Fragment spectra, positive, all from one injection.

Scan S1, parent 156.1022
strong (>30%): 156.1021 [C8H14NO2+ (precursor)] 138.0915 [C8H12NO+] 114.0916 [C6H12NO+] 86.0966 [C5H12N+]
medium (5-30%): 128.1181 125.0709 124.0761 [C7H10NO+] 113.0709 112.0761 [C6H10NO+] 110.0598 [C6H8NO+] 99.0443 [C5H7O2+] 98.0601 [C5H8NO+] 97.0650 [C6H9O+] 95.0856 [C7H11+] 88.0759 [C4H10NO+] 82.0652 [C5H8N+] 72.0811 [C4H10N+] 70.0654 [C4H8N+] 67.0546 [C5H7+]
weak (<5%): 114.0554 [C5H8NO2+] 110.0970 [C7H12N+] 97.0287 [C5H5O2+] 96.0450 [C5H6NO+] 85.0292 [C4H5O2+] 84.0808 [C5H10N+] 71.0495 [C4H7O+]
Result: The ion is C8H14NO2+. (p = 1.00). Retention time: 60 s.

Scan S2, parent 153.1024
strong (>30%): 153.1023 [C8H13N2O+ (precursor)] 99.0917 [C5H11N2+]
medium (5-30%): 140.0345 136.0756 [C8H10NO+] 136.0397 135.0552 130.0171 126.0915 [C7H12NO+] 125.0712 [C6H9N2O+] 124.0758 [C7H10NO+] 111.0920 [C6H11N2+] 111.0806 [C7H11O+] 100.0758 [C5H10NO+] 94.0650 [C6H8N+] 93.0698 [C7H9+] 84.0811 [C5H10N+] 82.0653 [C5H8N+] 70.0655 [C4H8N+] 59.0734 58.0656 [C3H8N+] 55.0183 [C3H3O+]
weak (<5%): 147.0363 125.1082 [C7H13N2+] 111.0554 [C5H7N2O+] 110.0602 [C6H8NO+] 108.0811 [C7H10N+] 84.0115 67.0543 [C5H7+] 56.9823 56.8975 56.0499 [C3H6N+] 50.8991
Result: The ion is C8H13N2O+. (p = 0.94). Retention time: 61 s.

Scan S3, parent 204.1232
strong (>30%): 169.0862 [C9H13O3+] 109.0650 [C7H9O+]
medium (5-30%): 170.0897 141.0911 [C8H13O2+] 127.0755 [C7H11O2+] 123.0807 [C8H11O+] 111.0444 [C6H7O2+] 110.0683 81.0702 [C6H9+]
weak (<5%): 188.0709 187.0977 [C9H15O4+] 165.0426 131.0276 126.8459 110.0608 98.0597
Result: The ion is C9H18NO4+. (p = 1.00). Retention time: 62 s.

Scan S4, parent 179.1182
strong (>30%): 70.0655 [C4H8N+]
medium (5-30%): 164.1070 164.0705 163.1233 163.0866 [C9H11N2O+] 153.1028 [C8H13N2O+] 139.9631 139.0869 [C7H11N2O+] 136.0764 [C8H10NO+] 135.0920 [C8H11N2+] 125.0713 [C6H9N2O+] 123.0807 [C8H11O+] 123.0437 122.0603 [C7H8NO+] 112.0392 111.9686 105.0338 [C7H5O+] 84.0445 [C4H6NO+] 82.0653 [C5H8N+] 79.0545 [C6H7+] 55.0184 [C3H3O+]
weak (<5%): 163.0751 153.1392 153.0920 140.0821 138.0904 136.0852 129.9792 127.0869 125.1076 112.9669 112.0757 111.0914 [C6H11N2+] 110.0606 [C6H8NO+] 108.0447 68.0499
Result: The ion is C10H15N2O+. (p = 0.96). Retention time: 62 s.

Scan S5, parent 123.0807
strong (>30%): 123.0807 [C8H11O+ (precursor)]
medium (5-30%): 95.0854 [C7H11+]
weak (<5%): 96.0811 96.0444 95.0491 [C6H7O+] 81.0449 79.0543 [C6H7+] 67.0546 [C5H7+] 59.9786 51.9802
Result: The ion is C8H11O+. (p = 0.95). Retention time: 62 s.

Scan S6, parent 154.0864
strong (>30%): 154.0866 [C8H12NO2+ (precursor)] 136.0763 [C8H10NO+] 99.0918 94.0289 [C5H4NO+] 84.0809 [C5H10N+] 70.0656 [C4H8N+]
medium (5-30%): 136.0399 126.1491 126.0916 [C7H12NO+] 125.0714 112.0759 [C6H10NO+] 111.0918 111.0806 [C7H11O+] 110.0601 [C6H8NO+] 109.0654 [C7H9O+] 100.0755 [C5H10NO+] 95.0319 93.0697 [C7H9+] 71.0495 [C4H7O+] 67.0544 [C5H7+] 59.0734 58.0654 [C3H8N+] 56.0499 [C3H6N+] 55.0184 [C3H3O+]
Result: The ion is C8H12NO2+. (p = 0.99). Retention time: 63 s.

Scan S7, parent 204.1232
strong (>30%): 169.0863 [C9H13O3+] 109.0650 [C7H9O+]
medium (5-30%): 141.0910 [C8H13O2+] 123.0808 [C8H11O+] 111.0441 [C6H7O2+] 81.0701 [C6H9+]
weak (<5%): 188.0706 187.0975 [C9H15O4+] 170.0906 151.0751 [C9H11O2+] 136.0396 127.0756 [C7H11O2+] 110.0679 102.9408 100.0758
Result: The ion is C9H18NO4+. (p = 1.00). Retention time: 67 s.

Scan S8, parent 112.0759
strong (>30%): 112.0759 [C6H10NO+ (precursor)]
medium (5-30%): 95.0493 [C6H7O+] 94.0653 [C6H8N+] 84.0811 [C5H10N+] 70.0655 [C4H8N+] 69.0703 [C5H9+]
weak (<5%): 97.0521 67.0546 [C5H7+] 66.9343
Result: The ion is C6H10NO+. (p = 1.00). Retention time: 69 s.

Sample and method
Species: Homo sapiens
MS platform: Q Exactive
This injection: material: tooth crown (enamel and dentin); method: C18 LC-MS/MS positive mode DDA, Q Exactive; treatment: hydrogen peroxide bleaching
Title: phase 3 300 human teeth samples
